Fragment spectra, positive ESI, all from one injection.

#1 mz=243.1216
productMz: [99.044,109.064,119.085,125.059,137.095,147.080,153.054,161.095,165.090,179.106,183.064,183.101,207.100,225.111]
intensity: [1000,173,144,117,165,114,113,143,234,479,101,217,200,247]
C12H19O5+; most likely C12H18O5 as [M+H]+. No structure assigned. (p = 0.93). Elutes at 4.0 min.
Peak formulas, by exact mass: 99.044 C5H7O2+ loss of C7H12O3 | 109.064 C7H9O+ loss of C5H10O4 | 119.085 C9H11+ loss of C3H8O5 | 125.059 C7H9O2+ loss of C5H10O3 | 137.095 C9H13O+ loss of C3H6O4 | 147.080 C10H11O+ loss of C2H8O4 | 153.054 C8H9O3+ loss of C4H10O2 | 161.095 C11H13O+ loss of CH6O4 | 165.090 C10H13O2+ loss of C2H6O3 | 179.106 C11H15O2+ loss of CH2O2 + H2O | 183.064 C9H11O4+ loss of C3H8O | 183.101 C10H15O3+ loss of C2H4O2 | 207.100 C12H15O3+ loss of 2 H2O | 225.111 C12H17O4+ loss of H2O

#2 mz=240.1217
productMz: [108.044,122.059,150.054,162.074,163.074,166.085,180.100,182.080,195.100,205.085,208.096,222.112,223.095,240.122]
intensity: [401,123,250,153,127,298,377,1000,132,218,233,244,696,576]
Composition C12H18NO4+; not identified further. (p = 1.00). Elutes at 3.9 min.
Peak formulas, by exact mass: 108.044 C6H6NO+ loss of C6H12O3 | 122.059 C7H8NO+ loss of C5H10O3 | 150.054 C8H8NO2+ loss of C4H10O2 | 163.074 C10H11O2+ loss of C2H7NO2 | 166.085 C9H12NO2+ loss of C3H6O2 | 180.100 C10H14NO2+ loss of C2H4O2 | 182.080 C9H12NO3+ loss of C3H6O | 195.100 C11H15O3+ loss of CH3NO | 205.085 C12H13O3+ loss of H2O + NH3 | 208.096 C11H14NO3+ loss of CH4O | 222.112 C12H16NO3+ loss of H2O | 223.095 C12H15O4+ loss of NH3 | 240.122 precursor

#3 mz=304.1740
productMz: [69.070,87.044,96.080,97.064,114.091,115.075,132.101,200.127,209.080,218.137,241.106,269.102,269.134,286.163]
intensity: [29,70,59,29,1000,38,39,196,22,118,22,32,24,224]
C14H26NO6+; most likely C14H25NO6 as [M+H]+. No structure assigned. Class: Fatty Acyls. (p = 0.98). Elutes at 4.0 min.
Peak formulas, by exact mass: 87.044 C4H7O2+ | 96.080 C6H10N+ | 114.091 C6H12NO+ loss of C8H14O5 | 200.127 C10H18NO3+ loss of C4H8O3 | 218.137 C10H20NO4+ loss of C4H6O2 | 286.163 C14H24NO5+ loss of H2O

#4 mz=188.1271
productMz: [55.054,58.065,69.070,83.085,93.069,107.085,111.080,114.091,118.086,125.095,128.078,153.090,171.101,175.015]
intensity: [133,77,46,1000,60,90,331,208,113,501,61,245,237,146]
Composition C9H18NO3+; not identified further. (p = 1.00). Elutes at 4.0 min.
Peak formulas, by exact mass: 55.054 C4H7+ loss of C5H11NO3 | 69.070 C5H9+ loss of C4H9NO3 | 83.085 C6H11+ loss of C3H7NO3 | 93.069 C7H9+ loss of C2H9NO3 | 107.085 C8H11+ loss of CH7NO3 | 111.080 C7H11O+ loss of C2H7NO2 | 125.095 C8H13O+ loss of CH5NO2 | 153.090 C9H13O2+ loss of H2O + NH3 | 171.101 C9H15O3+ loss of NH3

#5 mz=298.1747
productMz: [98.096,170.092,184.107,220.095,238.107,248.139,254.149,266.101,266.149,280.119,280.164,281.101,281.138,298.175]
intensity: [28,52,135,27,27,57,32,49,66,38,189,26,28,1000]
Ion formula probably C14H24N3O4+. (p = 0.64). Elutes at 3.9 min.
Peak formulas, by exact mass: 98.096 C6H12N+ | 170.092 C7H12N3O2+ loss of C7H12O2 | 184.107 C8H14N3O2+ loss of C6H10O2 | 220.095 C12H14NO3+ loss of C2H10N2O | 238.107 C12H16NO4+ loss of C2H8N2 | 248.139 C13H18N3O2+ loss of CH6O2 | 254.149 C12H20N3O3+ loss of C2H4O | 266.149 C13H20N3O3+ loss of CH4O | 280.164 C14H22N3O3+ loss of H2O | 298.175 precursor

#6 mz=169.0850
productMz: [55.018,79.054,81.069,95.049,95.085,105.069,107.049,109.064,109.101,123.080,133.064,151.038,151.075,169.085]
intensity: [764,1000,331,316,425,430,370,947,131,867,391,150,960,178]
Composition C9H13O3+; not identified further. (p = 1.00). Elutes at 4.0 min.
Peak formulas, by exact mass: 55.018 C3H3O+ loss of C6H10O2 | 79.054 C6H7+ loss of C3H6O3 | 81.069 C6H9+ loss of C3H4O3 | 95.049 C6H7O+ loss of C3H6O2 | 95.085 C7H11+ loss of C2H2O3 | 105.069 C8H9+ loss of CH2O2 + H2O | 107.049 C7H7O+ loss of C2H6O2 | 109.064 C7H9O+ loss of C2H4O2 | 123.080 C8H11O+ loss of CH2O2 | 133.064 C9H9O+ loss of 2 H2O | 151.075 C9H11O2+ loss of H2O | 169.085 precursor

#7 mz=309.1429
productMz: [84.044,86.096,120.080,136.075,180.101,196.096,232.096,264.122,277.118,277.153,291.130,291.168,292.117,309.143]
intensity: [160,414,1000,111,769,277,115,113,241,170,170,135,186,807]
Composition C15H21N2O5+; not identified further. Class: Carboxylic acids and derivatives. (p = 1.00). Elutes at 4.0 min.
Peak formulas, by exact mass: 84.044 C4H6NO+ | 86.096 C5H12N+ | 120.080 C8H10N+ loss of C7H11NO5 | 136.075 C8H10NO+ loss of C7H11NO4 | 180.101 C10H14NO2+ loss of C5H7NO3 | 196.096 C10H14NO3+ loss of C5H7NO2 | 232.096 C13H14NO3+ loss of C2H7NO2 | 264.122 C14H18NO4+ loss of CH3NO | 277.118 C14H17N2O4+ loss of CH4O | 292.117 C15H18NO5+ loss of NH3 | 309.143 precursor

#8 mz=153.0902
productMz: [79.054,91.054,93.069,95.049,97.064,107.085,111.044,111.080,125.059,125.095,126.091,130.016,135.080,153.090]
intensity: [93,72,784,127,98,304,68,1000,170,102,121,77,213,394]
Composition C9H13O2+; not identified further. (p = 1.00). Elutes at 4.0 min.
Peak formulas, by exact mass: 79.054 C6H7+ loss of C3H6O2 | 91.054 C7H7+ loss of C2H6O2 | 93.069 C7H9+ loss of C2H4O2 | 95.049 C6H7O+ loss of C3H6O | 97.064 C6H9O+ loss of C3H4O | 107.085 C8H11+ loss of CH2O2 | 111.044 C6H7O2+ loss of C3H6 | 111.080 C7H11O+ loss of C2H2O | 125.059 C7H9O2+ loss of C2H4 | 125.095 C8H13O+ loss of CO | 135.080 C9H11O+ loss of H2O | 153.090 precursor

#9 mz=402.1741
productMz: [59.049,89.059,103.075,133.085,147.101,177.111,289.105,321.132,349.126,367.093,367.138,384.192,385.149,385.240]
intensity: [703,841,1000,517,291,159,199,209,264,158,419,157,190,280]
C18H28NO9+; most likely C18H24O9 as [M+NH4]+. No structure assigned. (p = 0.96). Elutes at 4.0 min.
Peak formulas, by exact mass: 59.049 C3H7O+ | 89.059 C4H9O2+ | 103.075 C5H11O2+ | 133.085 C6H13O3+ | 147.101 C7H15O3+ | 177.111 C8H17O4+ | 289.105 C16H17O5+ loss of C2H11NO4 | 321.132 C17H21O6+ loss of CH7NO3 | 349.126 C18H21O7+ loss of 2 H2O + NH3

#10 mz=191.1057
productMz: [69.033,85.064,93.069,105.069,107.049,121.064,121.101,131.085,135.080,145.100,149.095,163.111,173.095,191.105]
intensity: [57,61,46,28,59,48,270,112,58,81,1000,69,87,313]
Composition C12H15O2+; not identified further. (p = 1.00). Elutes at 4.0 min.
Peak formulas, by exact mass: 69.033 C4H5O+ loss of C8H10O | 85.064 C5H9O+ loss of C7H6O | 93.069 C7H9+ loss of C5H6O2 | 107.049 C7H7O+ loss of C5H8O | 121.064 C8H9O+ loss of C4H6O | 121.101 C9H13+ loss of C3H2O2 | 131.085 C10H11+ loss of C2H4O2 | 135.080 C9H11O+ loss of C3H4O | 145.100 C11H13+ loss of CH2O2 | 149.095 C10H13O+ loss of C2H2O | 163.111 C11H15O+ loss of CO | 173.095 C12H13O+ loss of H2O | 191.105 precursor

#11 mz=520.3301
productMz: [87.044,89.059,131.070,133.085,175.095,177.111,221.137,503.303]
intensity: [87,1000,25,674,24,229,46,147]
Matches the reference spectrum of undecaethylene glycol. Formula C22H46O12, ion [M+NH4]+, structure OCCOCCOCCOCCOCCOCCOCCOCCOCCOCCOCCO. Class: Organooxygen compounds. Elutes at 4.0 min.
Peak formulas, by exact mass: 87.044 C4H7O2+ | 89.059 C4H9O2+ | 131.070 C6H11O3+ | 133.085 C6H13O3+ | 175.095 C8H15O4+ | 177.111 C8H17O4+ | 221.137 C10H21O5+ | 503.303 C22H47O12+ loss of NH3

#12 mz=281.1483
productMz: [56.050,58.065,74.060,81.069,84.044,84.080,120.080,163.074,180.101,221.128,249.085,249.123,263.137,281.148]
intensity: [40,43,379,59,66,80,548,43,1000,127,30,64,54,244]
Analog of H-Thr-Phe-OH (CC(O)C(N)C(=O)NC(Cc1ccccc1)C(=O)O); mass difference +14.0157, +CH2. Likely C14H20N2O4, observed as [M+H]+. Treat the relationship as a lead only. Elutes at 3.9 min.
Peak formulas, by exact mass: 56.050 C3H6N+ | 58.065 C3H8N+ | 74.060 C3H8NO+ | 84.044 C4H6NO+ loss of C10H15NO3 | 84.080 C5H10N+ loss of C9H11NO4 | 120.080 C8H10N+ loss of C6H11NO4 | 163.074 C10H11O2+ loss of C4H10N2O2 | 180.101 C10H14NO2+ loss of C4H7NO2 | 221.128 C12H17N2O2+ loss of C2H4O2 | 249.123 C13H17N2O3+ loss of CH4O | 263.137 C14H19N2O3+ loss of H2O | 281.148 precursor

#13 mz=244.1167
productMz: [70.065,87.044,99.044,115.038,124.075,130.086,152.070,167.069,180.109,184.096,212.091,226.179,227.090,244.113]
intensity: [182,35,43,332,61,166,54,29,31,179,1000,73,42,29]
C11H18NO5+; most likely C11H17NO5 as [M+H]+. No structure assigned. Class: Carboxylic acids and derivatives. (p = 0.77). Elutes at 4.0 min.
Peak formulas, by exact mass: 70.065 C4H8N+ loss of C7H10O5 | 99.044 C5H7O2+ loss of C6H11NO3 | 115.038 C5H7O3+ loss of C6H11NO2 | 124.075 C7H10NO+ loss of C4H8O4 | 130.086 C6H12NO2+ loss of C5H6O3 | 152.070 C8H10NO2+ loss of C3H8O3 | 184.096 C9H14NO3+ loss of C2H4O2 | 212.091 C10H14NO4+ loss of CH4O | 227.090 C11H15O5+ loss of NH3
Candidates for C11H17NO5 [M+H]+, with the chance of each: methyl 1-(4-methoxy-4-oxobutanoyl)pyrrolidine-2-carboxylate, COC(=O)CCC(=O)N1CCCC1C(=O)OC (25%) | not listed (75%)

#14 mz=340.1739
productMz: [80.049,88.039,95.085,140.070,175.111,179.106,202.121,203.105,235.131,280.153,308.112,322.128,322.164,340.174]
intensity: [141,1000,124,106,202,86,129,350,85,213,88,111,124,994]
Composition C17H26NO6+; not identified further. (p = 1.00). Elutes at 3.9 min.
Peak formulas, by exact mass: 80.049 C5H6N+ | 88.039 C3H6NO2+ | 95.085 C7H11+ | 140.070 C7H10NO2+ | 175.111 C12H15O+ loss of C5H11NO5 | 179.106 C11H15O2+ loss of C6H11NO4 | 202.121 C13H16NO+ loss of C4H10O5 | 203.105 C13H15O2+ loss of C4H11NO4 | 235.131 C14H19O3+ loss of C3H7NO3 | 280.153 C15H22NO4+ loss of C2H4O2 | 322.164 C17H24NO5+ loss of H2O | 340.174 precursor

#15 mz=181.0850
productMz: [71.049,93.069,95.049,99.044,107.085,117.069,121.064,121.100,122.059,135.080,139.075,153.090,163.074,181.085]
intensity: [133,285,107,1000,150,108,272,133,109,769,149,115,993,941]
Composition C10H13O3+; not identified further. (p = 1.00). Elutes at 4.0 min.
Peak formulas, by exact mass: 71.049 C4H7O+ loss of C6H6O2 | 93.069 C7H9+ loss of C3H4O3 | 95.049 C6H7O+ loss of C4H6O2 | 99.044 C5H7O2+ loss of C5H6O | 107.085 C8H11+ loss of C2H2O3 | 117.069 C9H9+ loss of CH2O2 + H2O | 121.064 C8H9O+ loss of C2H4O2 | 135.080 C9H11O+ loss of CH2O2 | 139.075 C8H11O2+ loss of C2H2O | 153.090 C9H13O2+ loss of CO | 163.074 C10H11O2+ loss of H2O | 181.085 precursor

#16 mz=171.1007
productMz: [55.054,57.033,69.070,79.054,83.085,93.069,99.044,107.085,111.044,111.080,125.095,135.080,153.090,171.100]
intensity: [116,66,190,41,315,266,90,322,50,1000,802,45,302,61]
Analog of 3-phenyllactic acid (O=C(O)C(O)Cc1ccccc1); mass difference +4.0313, +H4. Likely C9H14O3, observed as [M+H]+. Treat the relationship as a lead only. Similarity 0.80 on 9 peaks. Elutes at 4.0 min.
Peak formulas, by exact mass: 79.054 C6H7+ loss of C3H8O3 | 83.085 C6H11+ loss of C3H4O3 | 93.069 C7H9+ loss of C2H6O3 | 107.085 C8H11+ loss of CH2O2 + H2O | 111.080 C7H11O+ loss of C2H4O2 | 125.095 C8H13O+ loss of CH2O2 | 135.080 C9H11O+ loss of 2 H2O | 153.090 C9H13O2+ loss of H2O | 171.100 precursor

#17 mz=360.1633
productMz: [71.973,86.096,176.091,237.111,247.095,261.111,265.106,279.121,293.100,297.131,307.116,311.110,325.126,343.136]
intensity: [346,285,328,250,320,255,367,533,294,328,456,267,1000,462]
Composition C16H26NO8+; not identified further. (p = 1.00). Elutes at 4.0 min.
Peak formulas, by exact mass: 176.091 C7H14NO4+ loss of C9H12O4 | 237.111 C13H17O4+ loss of C3H9NO4 | 247.095 C14H15O4+ loss of C2H11NO4 | 261.111 C15H17O4+ loss of CH9NO4 | 265.106 C14H17O5+ loss of C2H9NO3 | 279.121 C15H19O5+ loss of CH7NO3 | 293.100 C15H17O6+ loss of CH9NO2 | 297.131 C15H21O6+ loss of CH5NO2 | 307.116 C16H19O6+ loss of 2 H2O + NH3 | 311.110 C15H19O7+ loss of CH7NO | 325.126 C16H21O7+ loss of H2O + NH3 | 343.136 C16H23O8+ loss of NH3

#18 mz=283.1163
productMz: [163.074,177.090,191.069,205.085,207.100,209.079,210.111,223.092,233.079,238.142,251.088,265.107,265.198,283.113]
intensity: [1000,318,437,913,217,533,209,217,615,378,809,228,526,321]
Composition C14H19O6+; not identified further. (p = 1.00). Elutes at 4.0 min.
Peak formulas, by exact mass: 163.074 C10H11O2+ loss of C4H8O4 | 177.090 C11H13O2+ loss of C3H6O4 | 191.069 C11H11O3+ loss of C3H8O3 | 205.085 C12H13O3+ loss of C2H6O3 | 207.100 C12H15O3+ loss of C2H4O3 | 209.079 C11H13O4+ loss of C3H6O2 | 233.079 C13H13O4+ loss of CH6O2

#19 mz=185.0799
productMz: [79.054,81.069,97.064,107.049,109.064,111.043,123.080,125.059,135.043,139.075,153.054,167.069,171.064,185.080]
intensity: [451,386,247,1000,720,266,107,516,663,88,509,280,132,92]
Composition C9H13O4+; not identified further. (p = 1.00). Elutes at 3.9 min.
Peak formulas, by exact mass: 79.054 C6H7+ loss of C3H6O4 | 81.069 C6H9+ loss of C3H4O4 | 97.064 C6H9O+ loss of C3H4O3 | 107.049 C7H7O+ loss of C2H6O3 | 109.064 C7H9O+ loss of C2H4O3 | 111.043 C6H7O2+ loss of C3H6O2 | 123.080 C8H11O+ loss of CH2O3 | 125.059 C7H9O2+ loss of C2H4O2 | 135.043 C8H7O2+ loss of CH6O2 | 139.075 C8H11O2+ loss of CH2O2 | 153.054 C8H9O3+ loss of CH4O | 167.069 C9H11O3+ loss of H2O | 171.064 C8H11O4+ loss of CH2 | 185.080 precursor

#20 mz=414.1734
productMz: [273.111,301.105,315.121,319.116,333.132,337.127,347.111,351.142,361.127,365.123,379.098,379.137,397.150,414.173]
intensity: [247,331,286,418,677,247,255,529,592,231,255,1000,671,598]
C19H28NO9+; most likely C19H24O9 as [M+NH4]+. No structure assigned. (p = 0.95). Elutes at 4.0 min.
Peak formulas, by exact mass: 273.111 C16H17O4+ loss of C3H11NO5 | 301.105 C17H17O5+ loss of C2H11NO4 | 315.121 C18H19O5+ loss of CH9NO4 | 319.116 C17H19O6+ loss of C2H9NO3 | 333.132 C18H21O6+ loss of CH7NO3 | 337.127 C17H21O7+ loss of C2H7NO2 | 347.111 C18H19O7+ loss of CH9NO2 | 351.142 C18H23O7+ loss of CH5NO2 | 361.127 C19H21O7+ loss of 2 H2O + NH3 | 379.137 C19H23O8+ loss of H2O + NH3 | 414.173 precursor

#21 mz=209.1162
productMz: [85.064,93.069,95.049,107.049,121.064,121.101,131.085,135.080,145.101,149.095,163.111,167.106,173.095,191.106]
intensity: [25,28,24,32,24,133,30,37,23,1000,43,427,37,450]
Composition C12H17O3+; not identified further. (p = 1.00). Elutes at 4.0 min.
Peak formulas, by exact mass: 121.101 C9H13+ loss of C3H4O3 | 149.095 C10H13O+ loss of C2H4O2 | 163.111 C11H15O+ loss of CH2O2 | 167.106 C10H15O2+ loss of C2H2O | 191.106 C12H15O2+ loss of H2O

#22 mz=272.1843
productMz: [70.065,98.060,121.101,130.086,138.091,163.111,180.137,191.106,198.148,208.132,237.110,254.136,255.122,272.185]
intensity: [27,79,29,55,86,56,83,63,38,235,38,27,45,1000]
Composition C14H26NO4+; not identified further. (p = 0.91). Elutes at 4.0 min.
Peak formulas, by exact mass: 70.065 C4H8N+ | 98.060 C5H8NO+ loss of C9H18O3 | 121.101 C9H13+ loss of C5H13NO4 | 130.086 C6H12NO2+ loss of C8H14O2 | 138.091 C8H12NO+ loss of C6H14O3 | 163.111 C11H15O+ loss of C3H11NO3 | 180.137 C11H18NO+ loss of C3H8O3 | 191.106 C12H15O2+ loss of C2H11NO2 | 198.148 C11H20NO2+ loss of C3H6O2 | 208.132 C12H18NO2+ loss of C2H8O2 | 272.185 precursor

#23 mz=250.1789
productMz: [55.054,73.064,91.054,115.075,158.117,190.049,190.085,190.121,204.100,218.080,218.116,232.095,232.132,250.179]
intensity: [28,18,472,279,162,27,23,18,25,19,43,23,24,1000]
C15H24NO2+; most likely C15H24NO2 as [M]+. No structure assigned. (p = 0.74). Elutes at 3.9 min.
Peak formulas, by exact mass: 55.054 C4H7+ loss of C11H17NO2 | 91.054 C7H7+ loss of C8H17NO2 | 115.075 C6H11O2+ loss of C9H13N | 158.117 C8H16NO2+ loss of C7H8 | 250.179 precursor
Candidates for C15H24NO2 [M]+, with the chance of each: COC(=O)CCCC[N+](C)(C)Cc1ccccc1 (in silico) (8%) | C[N+](C)(CCCCCC(=O)O)Cc1ccccc1 (in silico) (3%) | benzyl-dimethyl-(3-propanoyloxypropyl)azanium, CCC(=O)OCCC[N+](C)(C)Cc1ccccc1 (3%) | not listed (86%)

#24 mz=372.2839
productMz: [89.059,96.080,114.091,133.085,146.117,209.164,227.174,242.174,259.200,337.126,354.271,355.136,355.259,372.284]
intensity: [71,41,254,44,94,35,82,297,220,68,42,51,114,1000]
C19H38N3O4+; most likely C19H37N3O4 as [M+H]+. No structure assigned. Class: Fatty Acyls. (p = 0.98). Elutes at 4.1 min.
Peak formulas, by exact mass: 96.080 C6H10N+ | 114.091 C6H12NO+ | 146.117 C7H16NO2+ | 209.164 C12H21N2O+ loss of C7H17NO3 | 227.174 C12H23N2O2+ loss of C7H15NO2 | 242.174 C13H24NO3+ loss of C6H14N2O | 259.200 C13H27N2O3+ loss of C6H11NO | 372.284 precursor
Candidates for C19H37N3O4 [M+H]+, with the chance of each: COC(=O)CCCCCNC(=O)CCCCCNC(=O)CCCCCN (in silico) (17%) | not listed (83%)

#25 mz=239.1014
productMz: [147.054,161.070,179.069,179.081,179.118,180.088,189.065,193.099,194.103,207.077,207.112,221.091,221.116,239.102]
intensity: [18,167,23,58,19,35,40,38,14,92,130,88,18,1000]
C11H15N2O4+; most likely C11H14N2O4 as [M+H]+. No structure assigned. (p = 0.94). Elutes at 3.9 min.
Peak formulas, by exact mass: 147.054 C8H7N2O+ loss of C3H8O3 | 161.070 C9H9N2O+ loss of C2H6O3 | 179.069 C10H11O3+ loss of CH4N2O | 179.081 C9H11N2O2+ loss of C2H4O2 | 180.088 C9H12N2O2+• | 189.065 C10H9N2O2+ loss of CH6O2 | 221.091 C11H13N2O3+ loss of H2O | 239.102 precursor

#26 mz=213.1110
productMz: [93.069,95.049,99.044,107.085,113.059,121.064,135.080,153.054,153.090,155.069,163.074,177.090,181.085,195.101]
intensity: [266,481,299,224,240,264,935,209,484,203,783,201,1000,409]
Composition C11H17O4+; not identified further. (p = 1.00). Elutes at 4.0 min.
Peak formulas, by exact mass: 93.069 C7H9+ loss of C4H8O4 | 95.049 C6H7O+ loss of C5H10O3 | 99.044 C5H7O2+ loss of C6H10O2 | 107.085 C8H11+ loss of C3H6O4 | 113.059 C6H9O2+ loss of C5H8O2 | 121.064 C8H9O+ loss of C3H8O3 | 135.080 C9H11O+ loss of C2H6O3 | 153.054 C8H9O3+ loss of C3H8O | 153.090 C9H13O2+ loss of C2H4O2 | 155.069 C8H11O3+ loss of C3H6O | 163.074 C10H11O2+ loss of CH6O2 | 177.090 C11H13O2+ loss of 2 H2O | 181.085 C10H13O3+ loss of CH4O | 195.101 C11H15O3+ loss of H2O

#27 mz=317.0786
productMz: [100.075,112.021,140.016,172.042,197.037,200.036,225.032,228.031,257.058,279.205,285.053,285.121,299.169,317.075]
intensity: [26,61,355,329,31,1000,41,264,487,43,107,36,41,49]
C12H17N2O6S+; most likely C12H16N2O6S as [M+H]+. No structure assigned. Class: Carboxylic acids and derivatives. (p = 0.98). Elutes at 4.1 min.
Peak formulas, by exact mass: 112.021 C5H6NS+ | 140.016 C6H6NOS+ loss of C6H11NO5 | 172.042 C7H10NO2S+ loss of C5H7NO4 | 200.036 C8H10NO3S+ loss of C4H7NO3 | 225.032 C9H9N2O3S+ loss of C3H8O3 | 228.031 C9H10NO4S+ loss of C3H7NO2 | 257.058 C10H13N2O4S+ loss of C2H4O2 | 285.053 C11H13N2O5S+ loss of CH4O | 317.075 precursor
Candidates for C12H16N2O6S [M+H]+, with the chance of each: COC(=O)CNC(=O)C1CSC2(C(=O)OC)CCC(=O)N12 (in silico) (11%) | not listed (89%)

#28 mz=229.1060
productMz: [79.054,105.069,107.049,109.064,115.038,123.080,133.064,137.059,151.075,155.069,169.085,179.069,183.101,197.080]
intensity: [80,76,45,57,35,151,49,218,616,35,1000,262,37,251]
C11H17O5+; most likely C11H16O5 as [M+H]+. No structure assigned. (p = 0.99). Elutes at 4.0 min.
Peak formulas, by exact mass: 79.054 C6H7+ loss of C5H10O5 | 105.069 C8H9+ loss of C3H8O5 | 107.049 C7H7O+ loss of C4H10O4 | 109.064 C7H9O+ loss of C4H8O4 | 123.080 C8H11O+ loss of C3H6O4 | 133.064 C9H9O+ loss of C2H8O4 | 137.059 C8H9O2+ loss of C3H8O3 | 151.075 C9H11O2+ loss of C2H6O3 | 169.085 C9H13O3+ loss of C2H4O2 | 179.069 C10H11O3+ loss of CH6O2 | 197.080 C10H13O4+ loss of CH4O

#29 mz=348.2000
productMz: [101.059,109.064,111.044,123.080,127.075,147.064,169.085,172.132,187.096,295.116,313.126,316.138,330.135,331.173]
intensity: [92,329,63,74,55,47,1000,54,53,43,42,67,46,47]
Composition C16H30NO7+; not identified further. (p = 0.97). Elutes at 3.9 min.
Peak formulas, by exact mass: 101.059 C5H9O2+ | 109.064 C7H9O+ | 111.044 C6H7O2+ | 123.080 C8H11O+ | 127.075 C7H11O2+ | 147.064 C6H11O4+ | 169.085 C9H13O3+ loss of C7H17NO4 | 172.132 C9H18NO2+ loss of C7H12O5 | 187.096 C9H15O4+ loss of C7H15NO3 | 331.173 C16H27O7+ loss of NH3

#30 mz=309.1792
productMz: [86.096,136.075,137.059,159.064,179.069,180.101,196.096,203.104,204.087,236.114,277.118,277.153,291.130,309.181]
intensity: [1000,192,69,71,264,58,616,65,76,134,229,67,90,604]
C16H25N2O4+; most likely C16H24N2O4 as [M+H]+. No structure assigned. Class: Carboxylic acids and derivatives. (p = 0.97). Elutes at 4.0 min.
Peak formulas, by exact mass: 86.096 C5H12N+ | 136.075 C8H10NO+ loss of C8H15NO3 | 137.059 C8H9O2+ loss of C8H16N2O2 | 159.064 C7H11O4+ loss of C9H14N2 | 179.069 C10H11O3+ loss of C6H14N2O | 180.101 C10H14NO2+ loss of C6H11NO2 | 196.096 C10H14NO3+ loss of C6H11NO | 236.114 C12H16N2O3+• | 277.153 C15H21N2O3+ loss of CH4O | 309.181 precursor

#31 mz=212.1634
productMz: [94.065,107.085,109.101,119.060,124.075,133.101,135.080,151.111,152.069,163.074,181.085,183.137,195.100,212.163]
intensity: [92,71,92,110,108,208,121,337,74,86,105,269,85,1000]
Composition C12H22NO2+; not identified further. (p = 0.94). Elutes at 4.0 min.
Peak formulas, by exact mass: 94.065 C6H8N+ loss of C6H14O2 | 107.085 C8H11+ loss of C4H11NO2 | 109.101 C8H13+ loss of C4H9NO2 | 124.075 C7H10NO+ loss of C5H12O | 133.101 C10H13+ loss of C2H9NO2 | 135.080 C9H11O+ loss of C3H11NO | 151.111 C10H15O+ loss of C2H7NO | 183.137 C11H19O2+ loss of CH3N | 212.163 precursor

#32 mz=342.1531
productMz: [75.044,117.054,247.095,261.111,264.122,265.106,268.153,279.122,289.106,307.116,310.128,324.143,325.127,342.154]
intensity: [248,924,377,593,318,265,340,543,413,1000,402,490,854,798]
Composition C16H24NO7+; not identified further. (p = 1.00). Elutes at 4.0 min.
Peak formulas, by exact mass: 75.044 C3H7O2+ | 117.054 C5H9O3+ | 247.095 C14H15O4+ loss of C2H9NO3 | 261.111 C15H17O4+ loss of CH7NO3 | 264.122 C14H18NO4+ loss of C2H6O3 | 265.106 C14H17O5+ loss of C2H7NO2 | 268.153 C14H22NO4+ loss of C2H2O3 | 279.122 C15H19O5+ loss of CH5NO2 | 289.106 C16H17O5+ loss of 2 H2O + NH3 | 307.116 C16H19O6+ loss of H2O + NH3 | 324.143 C16H22NO6+ loss of H2O | 325.127 C16H21O7+ loss of NH3 | 342.154 precursor

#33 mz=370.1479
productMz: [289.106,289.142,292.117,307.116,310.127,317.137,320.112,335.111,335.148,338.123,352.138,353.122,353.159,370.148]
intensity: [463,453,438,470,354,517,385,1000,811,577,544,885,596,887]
Composition C17H24NO8+; not identified further. (p = 0.99). Elutes at 4.0 min.
Peak formulas, by exact mass: 289.106 C16H17O5+ loss of CH7NO3 | 307.116 C16H19O6+ loss of CH5NO2 | 310.127 C15H20NO6+ loss of C2H4O2 | 320.112 C16H18NO6+ loss of CH6O2 | 335.111 C17H19O7+ loss of H2O + NH3 | 338.123 C16H20NO7+ loss of CH4O | 352.138 C17H22NO7+ loss of H2O | 353.122 C17H21O8+ loss of NH3 | 370.148 precursor

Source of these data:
Source given for the study: environmental samples
Study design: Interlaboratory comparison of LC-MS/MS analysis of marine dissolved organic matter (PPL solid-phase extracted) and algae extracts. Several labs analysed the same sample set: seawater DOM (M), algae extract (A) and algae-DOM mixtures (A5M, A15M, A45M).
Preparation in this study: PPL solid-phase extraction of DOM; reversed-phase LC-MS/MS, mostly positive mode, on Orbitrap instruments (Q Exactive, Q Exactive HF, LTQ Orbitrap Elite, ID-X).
This injection: extract: PPL solid-phase extraction; material: algae extract 5% in marine DOM; method: laboratory 30
Dataset: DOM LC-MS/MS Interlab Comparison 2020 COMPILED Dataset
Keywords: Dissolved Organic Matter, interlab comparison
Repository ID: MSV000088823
